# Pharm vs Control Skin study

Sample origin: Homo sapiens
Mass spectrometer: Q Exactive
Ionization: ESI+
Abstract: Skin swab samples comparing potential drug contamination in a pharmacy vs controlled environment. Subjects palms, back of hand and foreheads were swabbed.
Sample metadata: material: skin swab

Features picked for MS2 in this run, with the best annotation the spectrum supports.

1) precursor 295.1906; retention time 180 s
strong (>30%): 93.0701 [C7H9+] 95.0856 [C7H11+] 99.0442 [C5H7O2+] 99.0806 [C6H11O+] 107.0856 [C8H11+] 109.0650 [C7H9O+] 119.0857 [C9H11+] 123.0805 [C8H11O+] 125.0962 [C8H13O+] 135.0806 [C9H11O+] 137.0963 [C9H13O+] 149.0962 [C10H13O+] 159.1171 [C12H15+] 201.1275 [C14H17O+ (loss of C3H10O3)]
Interpretation: The ion is C17H27O4+.

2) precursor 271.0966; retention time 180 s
strong (>30%): 165.0702 [C13H9+] 183.0806 [C13H11O+ (loss of C3H4O3)] 211.0756 [C14H11O2+ (loss of C2H4O2)] 271.0967 [C16H15O4+ precursor]
medium (5-30%): 91.0544 [C7H7+] 109.0648 [C7H9O+] 119.0492 [C8H7O+] 123.0804 [C8H11O+] 153.0695 [C12H9+] 155.0858 [C12H11+] 193.0649 [C14H9O+ (loss of C2H6O3)] 221.0598 [C15H9O2+ (loss of CH6O2)] 235.1335 239.0693
Interpretation: The ion is C16H15O4+. Class: Stilbenes.

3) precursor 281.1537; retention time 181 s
strong (>30%): 107.0493 [C7H7O+] 133.0650 [C9H9O+] 147.0806 [C10H11O+] 187.1120 [C13H15O+ (loss of C6H6O)]
medium (5-30%): 121.0649 [C8H9O+] 161.0962 [C11H13O+] 281.1544 [C19H21O2+ precursor]
weak (<5%): 99.0441 [C5H7O2+] 127.1120 145.0649 [C10H9O+] 173.0964 235.0605 245.1537 263.1646
Interpretation: The ion is C19H21O2+.

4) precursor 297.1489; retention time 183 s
strong (>30%): 99.0806 [C6H11O+] 107.0492 [C7H7O+] 133.0650 [C9H9O+] 211.0752 [C14H11O2+ (loss of C5H10O)] 223.0759 [C15H11O2+ (loss of C4H10O)] 237.0916 [C16H13O2+ (loss of C3H8O)] 279.1371 297.1465 [C19H21O3+ precursor]
medium (5-30%): 81.0703 [C6H9+] 95.0855 [C7H11+] 99.0441 [C5H7O2+] 105.0700 [C8H9+] 125.0964 [C8H13O+] 173.0964 [C12H13O+]
Interpretation: The ion is C19H21O3+.

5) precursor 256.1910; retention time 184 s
strong (>30%): 74.0968 [C4H12N+]
medium (5-30%): 83.0498 [C5H7O+] 86.0603 [C4H8NO+] 86.0702 95.0857 [C7H11+] 99.0437 [C5H7O2+] 112.0753 [C6H10NO+] 119.0857 [C9H11+] 133.1014 [C10H13+] 137.0962 [C9H13O+] 153.0912 [C9H13O2+] 238.1447 239.1288 245.8988
Interpretation: The ion is C14H26NO3+.
Chance of each structure for C14H25NO3 [M+H]+: 5-hexanoyl-5-hydroxy-1-(2-methylpropyl)pyrrolidin-2-one, CCCCCC(=O)C1(O)CCC(=O)N1CC(C)C: 7% | something else: 93%

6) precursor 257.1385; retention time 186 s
strong (>30%): 95.0857 [C7H11+] 123.0806 [C8H11O+] 137.0964 [C9H13O+] 141.0912 [C8H13O2+]
medium (5-30%): 93.0703 [C7H9+] 97.0651 [C6H9O+] 99.0442 [C5H7O2+] 109.1014 [C8H13+] 119.0859 [C9H11+] 125.0962 [C8H13O+] 147.1165 [C11H15+] 179.1068 [C11H15O2+ (loss of C2H6O3)] 221.1182 [C13H17O3+ (loss of 2 H2O)] 239.1274 [C13H19O4+ (loss of H2O)]
Interpretation: The ion is C13H21O5+.

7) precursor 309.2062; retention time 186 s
strong (>30%): 71.0496 [C4H7O+] 85.0650 [C5H9O+] 93.0700 [C7H9+] 99.0443 [C5H7O2+] 107.0856 [C8H11+] 109.0650 [C7H9O+] 121.1013 [C9H13+] 123.0807 [C8H11O+] 125.0964 [C8H13O+] 133.1013 [C10H13+] 139.0755 [C8H11O2+] 163.1120 [C11H15O+] 173.1326 [C13H17+] 209.1536 [C13H21O2+]
Interpretation: The ion is C18H29O4+.

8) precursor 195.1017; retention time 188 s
strong (>30%): 79.0545 [C6H7+] 81.0702 [C6H9+] 93.0700 [C7H9+] 107.0857 [C8H11+ (loss of C3H4O3)] 121.1013 [C9H13+ (loss of C2H2O3)] 131.0858 [C10H11+ (loss of CH2O2 + H2O)] 149.0963 [C10H13O+ (loss of CH2O2)]
medium (5-30%): 67.0547 [C5H7+] 69.0703 [C5H9+] 83.0494 [C5H7O+] 91.0543 [C7H7+] 105.0701 [C8H9+ (loss of C3H6O3)] 107.0494 [C7H7O+ (loss of C4H8O2)] 111.0442 [C6H7O2+ (loss of C5H8O)]
Interpretation: The ion is C11H15O3+.

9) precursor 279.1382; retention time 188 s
strong (>30%): 279.1380 [C19H19O2+ precursor]
medium (5-30%): 81.0701 [C6H9+] 109.0649 [C7H9O+] 181.0495 197.0595 [C13H9O2+ (loss of C6H10)] 199.0756 [C13H11O2+ (loss of C6H8)] 211.0757 [C14H11O2+ (loss of C5H8)] 221.0814 223.0759 [C15H11O2+ (loss of C4H8)] 225.0914 [C15H13O2+ (loss of C4H6)] 237.0912 [C16H13O2+ (loss of C3H6)] 238.0996 [C16H14O2+•] 251.1071 [C17H15O2+ (loss of C2H4)] 261.1276 [C19H17O+ (loss of H2O)]
Interpretation: The ion is C19H19O2+.

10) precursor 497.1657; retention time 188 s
strong (>30%): 151.0392 [C8H7O3+]
medium (5-30%): 169.0498 [C8H9O4+] 185.0811 [C9H13O4+] 295.0814 [C14H15O7+]
weak (<5%): 81.0337 85.0286 125.0598 [C7H9O2+] 153.0547 [C8H9O3+] 275.0917
Interpretation: The ion is C23H29O12+.

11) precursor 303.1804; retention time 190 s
strong (>30%): 97.0649 [C6H9O+] 97.1013 [C7H13+] 113.0600 [C6H9O2+] 125.0600 [C7H9O2+] 125.0961 [C8H13O+] 137.0600 [C8H9O2+] 143.0705 [C7H11O3+]
medium (5-30%): 55.0548 [C4H7+] 67.0546 [C5H7+] 69.0704 [C5H9+] 79.0546 [C6H7+] 85.0649 [C5H9O+] 107.0858 [C8H11+] 143.1071 [C8H15O2+]
Interpretation: The ion is C15H27O6+.

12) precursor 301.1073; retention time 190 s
strong (>30%): 301.1071 [C17H17O5+ precursor]
medium (5-30%): 95.0492 [C6H7O+] 97.0648 [C6H9O+] 101.0597 [C5H9O2+] 111.0804 [C7H11O+] 177.1277 181.0645 [C13H9O+] 205.1224 213.0909 [C14H13O2+ (loss of C3H4O3)] 223.1337 226.0625 [C14H10O3+•] 241.0865 [C15H13O3+ (loss of C2H4O2)] 266.1457 284.1570
Interpretation: The ion is C17H17O5+.
